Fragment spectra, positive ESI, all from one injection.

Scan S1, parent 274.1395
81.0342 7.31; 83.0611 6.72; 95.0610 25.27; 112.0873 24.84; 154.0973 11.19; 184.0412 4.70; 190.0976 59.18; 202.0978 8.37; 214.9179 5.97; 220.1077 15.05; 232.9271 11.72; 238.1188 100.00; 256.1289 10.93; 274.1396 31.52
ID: Ion C11H20N3O5+, likely [M+H]+ of C11H19N3O5; structure open. (p = 0.99). It comes off at 0.5 min.
Fragment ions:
- 81.0342 C5H5O+ (C6H15N3O4 lost)
- 83.0611 C4H7N2+ (C7H13NO5 lost)
- 95.0610 C5H7N2+ (C6H13NO5 lost)
- 112.0873 C5H10N3+ (C6H10O5 lost)
- 154.0973 C7H12N3O+ (C4H8O4 lost)
- 190.0976 C10H12N3O+ (CH8O4 lost)
- 202.0978 C11H12N3O+ (H8O4 lost)
- 238.1188 C11H16N3O3+ (2 H2O lost)
- 274.1396 C11H20N3O5+ precursor
Ranked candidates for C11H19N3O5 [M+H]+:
- O=CC(NCCc1c[nH]cn1)C(O)C(O)C(O)CO (in silico), p=0.08
- O=C(CNCCc1cnc[nH]1)C(O)C(O)C(O)CO (in silico), p=0.05
- other, p=0.87

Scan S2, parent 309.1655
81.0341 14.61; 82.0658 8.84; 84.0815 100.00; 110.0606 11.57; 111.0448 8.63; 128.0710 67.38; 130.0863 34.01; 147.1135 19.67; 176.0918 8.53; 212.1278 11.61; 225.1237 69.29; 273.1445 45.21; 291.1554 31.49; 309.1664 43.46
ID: Formula C12H24N2O7, ion [M+H]+. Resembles fructosyl-lysine (NC(CCCCNCC(=O)C(O)C(O)C(O)CO)C(=O)O) but not peak for peak; possibly an isomer. It comes off at 0.6 min.
Fragment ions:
- 81.0341 C5H5O+
- 82.0658 C5H8N+
- 84.0815 C5H10N+
- 110.0606 C6H8NO+ (C6H17NO6 lost)
- 111.0448 C6H7O2+ (C6H18N2O5 lost)
- 128.0710 C6H10NO2+ (C6H15NO5 lost)
- 130.0863 C6H12NO2+ (C6H13NO5 lost)
- 147.1135 C6H15N2O2+ (C6H10O5 lost)
- 225.1237 C11H17N2O3+ (CH8O4 lost)
- 291.1554 C12H23N2O6+ (H2O lost)
- 309.1664 C12H25N2O7+ precursor

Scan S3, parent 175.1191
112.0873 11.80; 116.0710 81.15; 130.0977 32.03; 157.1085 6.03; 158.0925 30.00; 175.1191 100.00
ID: Ion formula C6H15N4O2+; adduct and structure open. (p = 1.00). It comes off at 0.6 min.
Fragment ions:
- 112.0873 C5H10N3+ (CH5NO2 lost)
- 116.0710 C5H10NO2+ (CH5N3 lost)
- 130.0977 C5H12N3O+ (CH3NO lost)
- 157.1085 C6H13N4O+ (H2O lost)
- 158.0925 C6H12N3O2+ (NH3 lost)
- 175.1191 C6H15N4O2+ precursor

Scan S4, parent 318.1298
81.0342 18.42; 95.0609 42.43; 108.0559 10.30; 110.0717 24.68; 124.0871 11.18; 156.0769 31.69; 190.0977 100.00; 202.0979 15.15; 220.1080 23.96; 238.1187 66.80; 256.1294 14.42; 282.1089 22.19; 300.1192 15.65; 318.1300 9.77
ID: Ion C12H20N3O7+, likely [M+H]+ of C12H19N3O7; structure open. (p = 0.99). It comes off at 0.6 min.
Fragment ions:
- 81.0342 C5H5O+
- 95.0609 C5H7N2+
- 108.0559 C5H6N3+
- 110.0717 C5H8N3+
- 124.0871 C6H10N3+ (C6H10O7 lost)
- 156.0769 C6H10N3O2+ (C6H10O5 lost)
- 190.0977 C10H12N3O+ (C2H8O6 lost)
- 202.0979 C11H12N3O+ (CH8O6 lost)
- 220.1080 C11H14N3O2+ (CH6O5 lost)
- 238.1187 C11H16N3O3+ (CH4O4 lost)
- 256.1294 C11H18N3O4+ (CH2O3 lost)
- 282.1089 C12H16N3O5+ (2 H2O lost)
- 300.1192 C12H18N3O6+ (H2O lost)
- 318.1300 C12H20N3O7+ precursor
Ranked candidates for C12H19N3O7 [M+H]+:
- <small>D</small>-Fructose-<small>L</small>-histidine, O=C(O)C(Cc1cnc[nH]1)NCC(=O)C(O)C(O)C(O)CO, p=0.20
- N-(1-Deoxy-1-fructosyl)histidine, O=C(O)C(Cc1c[nH]cn1)NCC1(O)OC(CO)C(O)C1O, p=0.12
- O=C(O)C(Cc1cnc[nH]1)NCC1(O)OCC(O)C(O)C1O, p=0.05
- other, p=0.63

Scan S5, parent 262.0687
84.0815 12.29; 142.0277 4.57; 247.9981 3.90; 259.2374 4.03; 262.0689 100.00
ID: Ion C8H17KNO6+, likely [M+K]+ of C8H17NO6; structure open. This ion alone may not settle the call. (p = 0.93). It comes off at 0.6 min.
Fragment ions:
- 84.0815 C5H10N+ (C3H7KO6 lost)
- 142.0277 C4H9KNO2+ (C4H8O4 lost)
- 262.0689 C8H17KNO6+ precursor

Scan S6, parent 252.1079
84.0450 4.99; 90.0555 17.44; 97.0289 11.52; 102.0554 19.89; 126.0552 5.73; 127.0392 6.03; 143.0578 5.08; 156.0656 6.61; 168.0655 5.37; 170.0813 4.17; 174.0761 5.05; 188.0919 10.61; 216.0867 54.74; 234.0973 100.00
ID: Ion C9H18NO7+, likely [M+H]+ of C9H17NO7; structure open. (p = 0.99). It comes off at 0.6 min.
Fragment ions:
- 84.0450 C4H6NO+ (C5H12O6 lost)
- 90.0555 C3H8NO2+ (C6H10O5 lost)
- 97.0289 C5H5O2+ (C4H13NO5 lost)
- 102.0554 C4H8NO2+ (C5H10O5 lost)
- 126.0552 C6H8NO2+ (C3H10O5 lost)
- 127.0392 C6H7O3+ (C3H11NO4 lost)
- 156.0656 C7H10NO3+ (C2H8O4 lost)
- 168.0655 C8H10NO3+ (CH8O4 lost)
- 170.0813 C8H12NO3+ (CH6O4 lost)
- 174.0761 C7H12NO4+ (C2H6O3 lost)
- 188.0919 C8H14NO4+ (CH2O2 + H2O lost)
- 216.0867 C9H14NO5+ (2 H2O lost)
- 234.0973 C9H16NO6+ (H2O lost)
Ranked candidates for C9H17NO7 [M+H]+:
- N-(1-Deoxy-1-fructosyl)alanine, CC(NCC1(O)OC(CO)C(O)C1O)C(=O)O, p=0.21
- N-(1-deoxy-fructopyranos-1-yl)-alanine betaine, CC(NCC1(O)OCC(O)C(O)C1O)C(=O)O, p=0.16
- CC(NC(C=O)C(O)C(O)C(O)CO)C(=O)O, p=0.14
- CC(NCC(=O)C(O)C(O)C(O)CO)C(=O)O, p=0.04
- other, p=0.45

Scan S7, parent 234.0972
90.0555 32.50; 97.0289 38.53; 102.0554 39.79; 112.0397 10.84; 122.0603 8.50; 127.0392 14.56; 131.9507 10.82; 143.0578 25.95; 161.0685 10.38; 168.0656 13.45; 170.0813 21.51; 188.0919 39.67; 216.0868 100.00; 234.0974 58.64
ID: Ion formula C9H16NO6+; adduct and structure open. (p = 1.00) Possibly an in-source product of S6. It comes off at 0.6 min.
Fragment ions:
- 90.0555 C3H8NO2+ (C6H8O4 lost)
- 97.0289 C5H5O2+ (C4H11NO4 lost)
- 102.0554 C4H8NO2+ (C5H8O4 lost)
- 112.0397 C5H6NO2+ (C4H10O4 lost)
- 122.0603 C7H8NO+ (C2H8O5 lost)
- 127.0392 C6H7O3+ (C3H9NO3 lost)
- 168.0656 C8H10NO3+ (CH6O3 lost)
- 170.0813 C8H12NO3+ (CH2O2 + H2O lost)
- 188.0919 C8H14NO4+ (CH2O2 lost)
- 216.0868 C9H14NO5+ (H2O lost)
- 234.0974 C9H16NO6+ precursor

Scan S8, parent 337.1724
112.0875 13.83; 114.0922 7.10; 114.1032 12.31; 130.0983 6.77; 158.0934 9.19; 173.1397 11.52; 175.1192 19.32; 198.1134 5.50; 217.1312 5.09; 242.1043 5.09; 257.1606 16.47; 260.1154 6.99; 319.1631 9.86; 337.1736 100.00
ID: Ion C12H25N4O7+, likely [M+H]+ of C12H24N4O7; structure open. (p = 0.94). It comes off at 0.6 min.
Fragment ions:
- 112.0875 C5H10N3+
- 114.0922 C6H12NO+
- 114.1032 C5H12N3+
- 130.0983 C5H12N3O+
- 158.0934 C6H12N3O2+ (C6H13NO5 lost)
- 173.1397 C7H17N4O+ (C5H8O6 lost)
- 175.1192 C6H15N4O2+ (C6H10O5 lost)
- 198.1134 C10H16NO3+ (C2H9N3O4 lost)
- 217.1312 C8H17N4O3+ (C4H8O4 lost)
- 319.1631 C12H23N4O6+ (H2O lost)
- 337.1736 C12H25N4O7+ precursor
Ranked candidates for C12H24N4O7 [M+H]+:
- N2-Fructopyranosylarginine, N=C(N)NCCCC(NCC1(O)OCC(O)C(O)C1O)C(=O)O, p=0.17
- NC(N)=NCCCC(NC(C=O)C(O)C(O)C(O)CO)C(=O)O (in silico), p=0.08
- NC(N)=NCCCC(NC1C(O)OC(CO)C(O)C1O)C(=O)O, p=0.07
- NC(N)=NCCCC(NCC(=O)C(O)C(O)C(O)CO)C(=O)O, p=0.06
- other, p=0.62

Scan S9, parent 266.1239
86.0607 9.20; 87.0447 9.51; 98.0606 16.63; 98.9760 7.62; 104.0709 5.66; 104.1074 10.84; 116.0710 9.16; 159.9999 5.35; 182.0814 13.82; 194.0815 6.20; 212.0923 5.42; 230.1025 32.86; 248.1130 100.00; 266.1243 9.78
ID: Ion C10H20NO7+, likely [M+H]+ of C10H19NO7; structure open. (p = 0.97). It comes off at 0.6 min.
Fragment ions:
- 86.0607 C4H8NO+ (C6H12O6 lost)
- 87.0447 C4H7O2+ (C6H13NO5 lost)
- 98.0606 C5H8NO+ (C5H12O6 lost)
- 104.0709 C4H10NO2+ (C6H10O5 lost)
- 104.1074 C5H14NO+ (C5H6O6 lost)
- 116.0710 C5H10NO2+ (C5H10O5 lost)
- 182.0814 C9H12NO3+ (CH8O4 lost)
- 194.0815 C10H12NO3+ (H8O4 lost)
- 212.0923 C10H14NO4+ (3 H2O lost)
- 230.1025 C10H16NO5+ (2 H2O lost)
- 248.1130 C10H18NO6+ (H2O lost)
- 266.1243 C10H20NO7+ precursor
Ranked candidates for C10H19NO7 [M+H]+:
- 1-[(3-carboxypropyl)amino]-1-deoxy-fructofuranose, O=C(O)CCCNCC1(O)OC(CO)C(O)C1O, p=0.30
- O=C(O)CCCNCC1(O)OCC(O)C(O)C1O, p=0.09
- O=C(O)CCCNC1C(O)OC(CO)C(O)C1O, p=0.06
- O=C(O)CCCNCC(=O)C(O)C(O)C(O)CO, p=0.04
- O=C(O)CCCNCC1OC(O)(CO)C(O)C1O, p=0.03
- other, p=0.48

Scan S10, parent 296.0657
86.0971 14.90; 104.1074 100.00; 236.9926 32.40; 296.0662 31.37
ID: C8H20NO6P, seen as [M+K]+; assigned to Glycero-3-phosphocholine, C[N+](C)(C)CCOP(=O)([O-])OCC(O)CO. (p = 0.95). It comes off at 0.6 min.
Fragment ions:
- 86.0971 C5H12N+
- 104.1074 C5H14NO+ choline
- 236.9926 C5H11KO6P+ from *CCOP(=O)([O-])OCC(O)CO
- 296.0662 C8H20KNO6P+ precursor
Ranked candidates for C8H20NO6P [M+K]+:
- Glycero-3-phosphocholine, C[N+](C)(C)CCOP(=O)([O-])OCC(O)CO, p=0.95
- other, p=0.05

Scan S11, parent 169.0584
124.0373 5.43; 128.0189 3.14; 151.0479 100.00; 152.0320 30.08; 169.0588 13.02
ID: C5H10N2O3, seen as [M+Na]+; assigned to Glutamine, NC(=O)CCC(N)C(=O)O. (p = 0.93). It comes off at 0.6 min.
Fragment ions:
- 124.0373 C4H7NNaO2+ (CH3NO lost)
- 151.0479 C5H8N2NaO2+ (H2O lost)
- 152.0320 C5H7NNaO3+ (NH3 lost)
- 169.0588 C5H10N2NaO3+ precursor
Ranked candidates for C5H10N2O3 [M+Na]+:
- Glutamine, NC(=O)CCC(N)C(=O)O, p=0.93
- other, p=0.07

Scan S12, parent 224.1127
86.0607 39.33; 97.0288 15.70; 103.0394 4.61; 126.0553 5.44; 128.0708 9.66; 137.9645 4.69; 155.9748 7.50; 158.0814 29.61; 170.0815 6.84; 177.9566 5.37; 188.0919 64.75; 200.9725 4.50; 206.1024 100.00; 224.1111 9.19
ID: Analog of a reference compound (CC(O)CNC(C=O)C(O)C(O)C(O)CO); mass difference -14.0157, -CH2. (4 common, 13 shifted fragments) So [M+H]+ of C8H17NO6. Probably one CH2 fewer (demethylated form or lower homolog); the site is not known. It comes off at 0.6 min.
Fragment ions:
- 86.0607 C4H8NO+ (C4H10O5 lost)
- 97.0288 C5H5O2+ (C3H13NO4 lost)
- 103.0394 C4H7O3+ (C4H11NO3 lost)
- 126.0553 C6H8NO2+ (C2H10O4 lost)
- 128.0708 C6H10NO2+ (C2H8O4 lost)
- 158.0814 C7H12NO3+ (CH6O3 lost)
- 170.0815 C8H12NO3+ (3 H2O lost)
- 188.0919 C8H14NO4+ (2 H2O lost)
- 206.1024 C8H16NO5+ (H2O lost)
- 224.1111 C8H18NO6+ precursor

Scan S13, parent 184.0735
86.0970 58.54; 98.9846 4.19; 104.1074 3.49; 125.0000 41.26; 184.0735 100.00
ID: C5H15NO4P, seen as [M]+; assigned to Phosphocholine, C[N+](C)(C)CCOP(=O)([O-])O. (p = 0.96). It comes off at 0.6 min.
Fragment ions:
- 86.0970 C5H12N+ (H3PO4 lost)
- 98.9846 H4O4P+ (C5H11N lost)
- 104.1074 C5H14NO+ choline
- 125.0000 C2H6O4P+ (C3H9N lost)
- 184.0735 C5H15NO4P+ precursor
Ranked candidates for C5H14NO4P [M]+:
- Phosphocholine, C[N+](C)(C)CCOP(=O)([O-])O, p=0.96
- other, p=0.04

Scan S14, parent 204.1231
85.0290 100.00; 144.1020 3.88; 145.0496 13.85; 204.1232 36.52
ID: Ion formula C9H18NO4+; adduct and structure open. Class: Carboxylic acids and derivatives. (p = 1.00). It comes off at 0.6 min.
Fragment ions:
- 85.0290 C4H5O2+ (C5H13NO2 lost)
- 145.0496 C6H9O4+ (C3H9N lost)
- 204.1232 C9H18NO4+ precursor

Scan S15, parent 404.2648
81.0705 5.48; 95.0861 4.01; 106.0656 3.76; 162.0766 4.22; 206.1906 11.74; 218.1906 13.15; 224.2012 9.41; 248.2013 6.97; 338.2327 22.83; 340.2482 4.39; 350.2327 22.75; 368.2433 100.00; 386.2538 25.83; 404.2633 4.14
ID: Ion C20H38NO7+, likely [M+H]+ of C20H37NO7; structure open. (p = 0.91). It comes off at 3.9 min.
Fragment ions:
- 81.0705 C6H9+
- 95.0861 C7H11+
- 162.0766 C6H12NO4+
- 206.1906 C14H24N+ (C6H14O7 lost)
- 218.1906 C15H24N+ (C5H14O7 lost)
- 224.2012 C14H26NO+ (C6H12O6 lost)
- 338.2327 C19H32NO4+ (CH6O3 lost)
- 350.2327 C20H32NO4+ (3 H2O lost)
- 368.2433 C20H34NO5+ (2 H2O lost)
- 386.2538 C20H36NO6+ (H2O lost)
- 404.2633 C20H38NO7+ precursor

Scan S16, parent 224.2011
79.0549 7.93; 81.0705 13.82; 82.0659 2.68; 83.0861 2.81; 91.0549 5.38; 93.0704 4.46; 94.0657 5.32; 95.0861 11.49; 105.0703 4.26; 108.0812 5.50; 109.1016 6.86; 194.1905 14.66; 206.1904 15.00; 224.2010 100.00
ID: Ion formula C14H26NO+; adduct and structure open. (p = 0.97). It comes off at 4.0 min.
Fragment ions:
- 79.0549 C6H7+ (C8H19NO lost)
- 81.0705 C6H9+ (C8H17NO lost)
- 82.0659 C5H8N+ (C9H18O lost)
- 83.0861 C6H11+ (C8H15NO lost)
- 91.0549 C7H7+ (C7H19NO lost)
- 93.0704 C7H9+ (C7H17NO lost)
- 94.0657 C6H8N+ (C8H18O lost)
- 95.0861 C7H11+ (C7H15NO lost)
- 105.0703 C8H9+ (C6H17NO lost)
- 108.0812 C7H10N+ (C7H16O lost)
- 109.1016 C8H13+ (C6H13NO lost)
- 194.1905 C13H24N+ (CH2O lost)
- 206.1904 C14H24N+ (H2O lost)
- 224.2010 C14H26NO+ precursor

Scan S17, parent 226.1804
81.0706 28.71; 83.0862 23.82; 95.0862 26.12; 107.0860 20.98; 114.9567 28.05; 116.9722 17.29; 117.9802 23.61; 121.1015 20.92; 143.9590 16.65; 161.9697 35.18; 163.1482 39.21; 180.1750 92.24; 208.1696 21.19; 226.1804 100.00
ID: Ion formula C13H24NO2+; adduct and structure open. (p = 1.00). It comes off at 4.3 min.
Fragment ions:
- 81.0706 C6H9+ (C7H15NO2 lost)
- 83.0862 C6H11+ (C7H13NO2 lost)
- 95.0862 C7H11+ (C6H13NO2 lost)
- 107.0860 C8H11+ (C5H13NO2 lost)
- 121.1015 C9H13+ (C4H11NO2 lost)
- 163.1482 C12H19+ (CH5NO2 lost)
- 180.1750 C12H22N+ (CH2O2 lost)
- 208.1696 C13H22NO+ (H2O lost)
- 226.1804 C13H24NO2+ precursor
Ranked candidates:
- 13-amino-13-oxotridecanoic acid, NC(=O)CCCCCCCCCCCC(=O)O as [M+H-H2O]+ (in silico), p=0.09
- azacyclotetradecane-2,14-dione, O=C1CCCCCCCCCCCC(=O)N1 as [M+H]+, p=0.05
- other, p=0.86

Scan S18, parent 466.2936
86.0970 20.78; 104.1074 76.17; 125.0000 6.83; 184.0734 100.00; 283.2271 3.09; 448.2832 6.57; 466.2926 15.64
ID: Fragments are those of a lysophosphatidylcholine. Mass fits LPC 14:1, C22H44NO7P, as [M+H]+. It comes off at 4.8 min.
Fragment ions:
- 86.0970 C5H12N+
- 104.1074 C5H14NO+
- 125.0000 C2H6O4P+
- 184.0734 C5H15NO4P+
- 448.2832 C22H43NO6P+ (H2O lost)
- 466.2926 C22H45NO7P+ precursor

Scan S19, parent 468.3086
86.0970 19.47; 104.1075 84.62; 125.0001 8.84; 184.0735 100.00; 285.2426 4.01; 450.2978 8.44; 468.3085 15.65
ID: Level 3: LPC 14:0 | C22H46NO7P | [M+H]+. The spectrum gives chain length, not branching or attachment site. It comes off at 5.1 min.
Fragment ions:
- 86.0970 C5H12N+
- 104.1075 C5H14NO+
- 125.0001 C2H6O4P+
- 184.0735 C5H15NO4P+
- 285.2426 C17H33O3+ (C5H14NO4P lost)
- 468.3085 C22H47NO7P+ precursor

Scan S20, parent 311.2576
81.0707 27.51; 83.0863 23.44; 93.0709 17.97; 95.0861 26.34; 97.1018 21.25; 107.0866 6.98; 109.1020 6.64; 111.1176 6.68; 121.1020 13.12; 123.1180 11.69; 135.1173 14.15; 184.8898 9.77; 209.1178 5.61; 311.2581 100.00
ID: Ion formula C19H35O3+; adduct and structure open. (p = 1.00). It comes off at 5.2 min.
Fragment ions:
- 81.0707 C6H9+
- 83.0863 C6H11+
- 93.0709 C7H9+
- 95.0861 C7H11+
- 97.1018 C7H13+
- 107.0866 C8H11+
- 109.1020 C8H13+
- 111.1176 C8H15+
- 121.1020 C9H13+ (C10H22O3 lost)
- 123.1180 C9H15+ (C10H20O3 lost)
- 135.1173 C10H15+ (C9H20O3 lost)
- 311.2581 C19H35O3+ precursor

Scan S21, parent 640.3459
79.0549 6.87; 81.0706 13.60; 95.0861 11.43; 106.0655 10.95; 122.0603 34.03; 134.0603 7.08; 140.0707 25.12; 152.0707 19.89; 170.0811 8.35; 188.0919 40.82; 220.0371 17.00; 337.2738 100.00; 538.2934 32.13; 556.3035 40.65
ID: Ion C29H55NO12P+, likely [M+H]+ of C29H54NO12P; structure open. (p = 0.93). It comes off at 5.3 min.
Fragment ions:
- 79.0549 C6H7+
- 81.0706 C6H9+
- 95.0861 C7H11+
- 106.0655 C7H8N+
- 122.0603 C7H8NO+
- 134.0603 C8H8NO+
- 140.0707 C7H10NO2+
- 152.0707 C8H10NO2+
- 170.0811 C8H12NO3+
- 188.0919 C8H14NO4+
- 220.0371 C7H11NO5P+
- 337.2738 C21H37O3+
- 538.2934 C28H45NO7P+ (CH10O5 lost)
Ranked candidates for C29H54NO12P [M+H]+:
- CCCCCC=CCC=CCCCCCCCC(=O)OCC(O)COP(=O)(O)OCCNCC1(O)OCC(O)C(O)C1O, p=0.39
- CCCCCC=CCC=CCCCCCCCC(=O)OC(CO)COP(=O)(O)OCCNCC1(O)OCC(O)C(O)C1O, p=0.27
- Hexosyl LPE 18:2, CCCCCC=CCC=CCCCCCCCC(=O)OC(CO)COP(=O)(O)OCCNC1OC(CO)C(O)C(O)C1O, p=0.06
- other, p=0.28

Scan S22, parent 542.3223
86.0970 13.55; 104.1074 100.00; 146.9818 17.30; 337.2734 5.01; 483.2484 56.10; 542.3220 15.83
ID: Ion C26H50NNaO7P+, likely [M+Na]+ of C26H50NO7P; structure open. (p = 0.99). It comes off at 5.5 min.
Fragment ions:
- 86.0970 C5H12N+
- 104.1074 C5H14NO+
- 146.9818 C2H5NaO4P+
- 337.2734 C19H38NaO3+
- 483.2484 C23H41NaO7P+ (C3H9N lost)
- 542.3220 C26H50NNaO7P+ precursor

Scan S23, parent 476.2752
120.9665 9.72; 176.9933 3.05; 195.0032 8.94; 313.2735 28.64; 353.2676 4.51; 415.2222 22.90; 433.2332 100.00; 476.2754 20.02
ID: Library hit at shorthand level: LPE 16:0 | C21H44NO7P | [M+Na]+. It comes off at 5.7 min.
Fragment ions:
- 176.9933 C3H7NaO5P+
- 195.0032 C3H9NaO6P+
- 353.2676 C19H38NaO4+ (C2H6NO3P lost)
- 415.2222 C19H37NaO6P+ (C2H7NO lost)
- 433.2332 C19H39NaO7P+ (C2H5N lost)
- 476.2754 C21H44NNaO7P+ precursor

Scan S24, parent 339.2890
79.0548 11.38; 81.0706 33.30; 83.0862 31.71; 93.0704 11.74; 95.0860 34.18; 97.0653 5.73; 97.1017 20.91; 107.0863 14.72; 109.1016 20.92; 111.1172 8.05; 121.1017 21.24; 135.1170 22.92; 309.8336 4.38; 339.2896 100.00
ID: Ion formula C21H39O3+; adduct and structure open. Class: Glycerolipids. (p = 1.00). It comes off at 5.8 min.
Fragment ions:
- 79.0548 C6H7+
- 81.0706 C6H9+
- 83.0862 C6H11+
- 93.0704 C7H9+
- 95.0860 C7H11+
- 97.0653 C6H9O+
- 97.1017 C7H13+
- 107.0863 C8H11+
- 109.1016 C8H13+
- 111.1172 C8H15+
- 121.1017 C9H13+
- 135.1170 C10H15+
- 339.2896 C21H39O3+ precursor

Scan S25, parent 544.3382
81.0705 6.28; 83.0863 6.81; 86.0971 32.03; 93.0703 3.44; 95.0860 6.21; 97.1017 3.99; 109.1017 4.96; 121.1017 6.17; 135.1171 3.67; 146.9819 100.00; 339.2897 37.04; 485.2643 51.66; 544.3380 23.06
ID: Ion formula C26H52NNaO7P+; adduct and structure open. (p = 0.99). It comes off at 5.8 min.
Fragment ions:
- 81.0705 C6H9+
- 83.0863 C6H11+
- 86.0971 C5H12N+
- 95.0860 C7H11+
- 109.1017 C8H13+
- 121.1017 C9H13+
- 146.9819 C2H5NaO4P+
- 485.2643 C23H43NaO7P+ (C3H9N lost)
- 544.3380 C26H52NNaO7P+ precursor

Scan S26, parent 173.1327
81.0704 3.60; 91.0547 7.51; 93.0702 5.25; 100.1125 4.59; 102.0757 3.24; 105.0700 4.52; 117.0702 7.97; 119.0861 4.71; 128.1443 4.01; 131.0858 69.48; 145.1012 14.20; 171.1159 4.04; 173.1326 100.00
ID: Ion formula C13H17+; adduct and structure open. (p = 0.99). It comes off at 8.9 min.
Fragment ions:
- 81.0704 C6H9+ (C7H8 lost)
- 91.0547 C7H7+ (C6H10 lost)
- 93.0702 C7H9+ (C6H8 lost)
- 105.0700 C8H9+ (C5H8 lost)
- 117.0702 C9H9+ (C4H8 lost)
- 119.0861 C9H11+ (C4H6 lost)
- 131.0858 C10H11+ (C3H6 lost)
- 145.1012 C11H13+ (C2H4 lost)
- 173.1326 C13H17+ precursor

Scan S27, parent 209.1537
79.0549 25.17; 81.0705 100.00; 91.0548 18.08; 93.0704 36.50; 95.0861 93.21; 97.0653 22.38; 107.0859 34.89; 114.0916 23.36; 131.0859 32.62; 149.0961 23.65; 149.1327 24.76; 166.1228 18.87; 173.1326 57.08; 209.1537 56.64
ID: Ion formula C13H21O2+; adduct and structure open. (p = 1.00). It comes off at 9.1 min.
Fragment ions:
- 79.0549 C6H7+ (C7H14O2 lost)
- 81.0705 C6H9+ (C7H12O2 lost)
- 91.0548 C7H7+ (C6H14O2 lost)
- 93.0704 C7H9+ (C6H12O2 lost)
- 95.0861 C7H11+ (C6H10O2 lost)
- 97.0653 C6H9O+ (C7H12O lost)
- 107.0859 C8H11+ (C5H10O2 lost)
- 131.0859 C10H11+ (C3H10O2 lost)
- 149.0961 C10H13O+ (C3H8O lost)
- 149.1327 C11H17+ (C2H4O2 lost)
- 173.1326 C13H17+ (2 H2O lost)
- 209.1537 C13H21O2+ precursor

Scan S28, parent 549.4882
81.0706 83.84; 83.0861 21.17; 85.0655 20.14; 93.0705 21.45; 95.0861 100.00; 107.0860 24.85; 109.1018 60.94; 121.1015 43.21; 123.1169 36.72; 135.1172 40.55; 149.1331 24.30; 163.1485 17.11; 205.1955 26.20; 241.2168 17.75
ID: Ion formula C35H65O4+; adduct and structure open. Class: Glycerolipids. (p = 1.00). It comes off at 10.5 min.
Fragment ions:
- 81.0706 C6H9+
- 83.0861 C6H11+
- 85.0655 C5H9O+
- 93.0705 C7H9+
- 95.0861 C7H11+
- 107.0860 C8H11+
- 109.1018 C8H13+
- 121.1015 C9H13+
- 123.1169 C9H15+
- 135.1172 C10H15+
- 149.1331 C11H17+
- 163.1485 C12H19+
- 205.1955 C15H25+
- 241.2168 C15H29O2+

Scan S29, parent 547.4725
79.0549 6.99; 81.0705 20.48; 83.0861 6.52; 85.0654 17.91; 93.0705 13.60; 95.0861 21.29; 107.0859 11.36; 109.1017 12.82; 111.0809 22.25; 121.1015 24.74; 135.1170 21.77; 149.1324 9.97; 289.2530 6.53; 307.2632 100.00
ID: Ion formula C35H63O4+; adduct and structure open. (p = 0.97). It comes off at 10.7 min.
Fragment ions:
- 79.0549 C6H7+
- 81.0705 C6H9+
- 83.0861 C6H11+
- 85.0654 C5H9O+
- 93.0705 C7H9+
- 95.0861 C7H11+
- 107.0859 C8H11+
- 109.1017 C8H13+
- 111.0809 C7H11O+
- 121.1015 C9H13+
- 135.1170 C10H15+
- 149.1324 C11H17+
- 289.2530 C20H33O+
- 307.2632 C20H35O2+

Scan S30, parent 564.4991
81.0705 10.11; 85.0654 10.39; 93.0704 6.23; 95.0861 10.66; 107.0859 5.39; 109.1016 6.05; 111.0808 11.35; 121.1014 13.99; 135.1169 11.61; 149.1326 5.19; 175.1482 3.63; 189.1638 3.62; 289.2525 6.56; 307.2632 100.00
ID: Ion formula C35H66NO4+; adduct and structure open. (p = 0.91). It comes off at 10.7 min.
Fragment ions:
- 81.0705 C6H9+
- 85.0654 C5H9O+
- 93.0704 C7H9+
- 95.0861 C7H11+
- 107.0859 C8H11+
- 109.1016 C8H13+
- 111.0808 C7H11O+
- 121.1014 C9H13+
- 135.1169 C10H15+
- 149.1326 C11H17+
- 307.2632 C20H35O2+

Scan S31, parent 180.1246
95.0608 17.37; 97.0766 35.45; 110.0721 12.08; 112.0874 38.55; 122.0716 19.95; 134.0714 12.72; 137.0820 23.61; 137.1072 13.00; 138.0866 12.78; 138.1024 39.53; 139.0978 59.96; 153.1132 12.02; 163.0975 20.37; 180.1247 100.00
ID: Ion formula C8H14N5+; adduct and structure open. (p = 0.99). It comes off at 11.0 min.
Fragment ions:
- 95.0608 C5H7N2+ (C3H7N3 lost)
- 97.0766 C5H9N2+ (C3H5N3 lost)
- 110.0721 C5H8N3+ (C3H6N2 lost)
- 112.0874 C5H10N3+ (C3H4N2 lost)
- 122.0716 C6H8N3+ (C2H6N2 lost)
- 134.0714 C7H8N3+ (CH6N2 lost)
- 137.0820 C6H9N4+ (C2H5N lost)
- 138.1024 C7H12N3+ (CH2N2 lost)
- 139.0978 C6H11N4+ (C2H3N lost)
- 153.1132 C7H13N4+ (HCN lost)
- 163.0975 C8H11N4+ (NH3 lost)
- 180.1247 C8H14N5+ precursor

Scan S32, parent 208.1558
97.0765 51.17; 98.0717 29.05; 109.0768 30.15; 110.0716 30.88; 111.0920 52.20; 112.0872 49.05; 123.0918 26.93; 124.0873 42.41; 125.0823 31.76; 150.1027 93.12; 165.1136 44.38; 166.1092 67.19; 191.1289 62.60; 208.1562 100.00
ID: Ion formula C10H18N5+; adduct and structure open. (p = 0.92). It comes off at 11.6 min.
Fragment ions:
- 97.0765 C5H9N2+ (C5H9N3 lost)
- 98.0717 C4H8N3+ (C6H10N2 lost)
- 109.0768 C6H9N2+ (C4H9N3 lost)
- 110.0716 C5H8N3+ (C5H10N2 lost)
- 111.0920 C6H11N2+ (C4H7N3 lost)
- 112.0872 C5H10N3+ (C5H8N2 lost)
- 123.0918 C7H11N2+ (C3H7N3 lost)
- 124.0873 C6H10N3+ (C4H8N2 lost)
- 125.0823 C5H9N4+ (C5H9N lost)
- 150.1027 C8H12N3+ (C2H6N2 lost)
- 165.1136 C8H13N4+ (C2H5N lost)
- 166.1092 C7H12N5+ (C3H6 lost)
- 208.1562 C10H18N5+ precursor

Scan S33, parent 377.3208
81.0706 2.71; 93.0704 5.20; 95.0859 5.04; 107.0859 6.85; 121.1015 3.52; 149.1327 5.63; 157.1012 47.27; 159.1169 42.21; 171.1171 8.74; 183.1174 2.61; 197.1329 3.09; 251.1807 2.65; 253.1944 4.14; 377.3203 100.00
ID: Best ion formula, uncertain: C28H41+. (p = 0.74). It comes off at 12.1 min.
Fragment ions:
- 81.0706 C6H9+
- 93.0704 C7H9+
- 95.0859 C7H11+
- 107.0859 C8H11+
- 121.1015 C9H13+
- 149.1327 C11H17+
- 157.1012 C12H13+
- 159.1169 C12H15+
- 171.1171 C13H15+
- 183.1174 C14H15+ (C14H26 lost)
- 197.1329 C15H17+ (C13H24 lost)
- 251.1807 C19H23+ (C9H18 lost)
- 377.3203 C28H41+ precursor

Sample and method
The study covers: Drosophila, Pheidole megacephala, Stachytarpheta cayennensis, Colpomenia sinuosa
Instrument: Q Exactive
Preparation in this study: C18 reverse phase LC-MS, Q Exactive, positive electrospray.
Latitude and longitude as deposited: 21.62 N, 158.02 W
Material: insect
Extract: methanol-water (4:1)
Method: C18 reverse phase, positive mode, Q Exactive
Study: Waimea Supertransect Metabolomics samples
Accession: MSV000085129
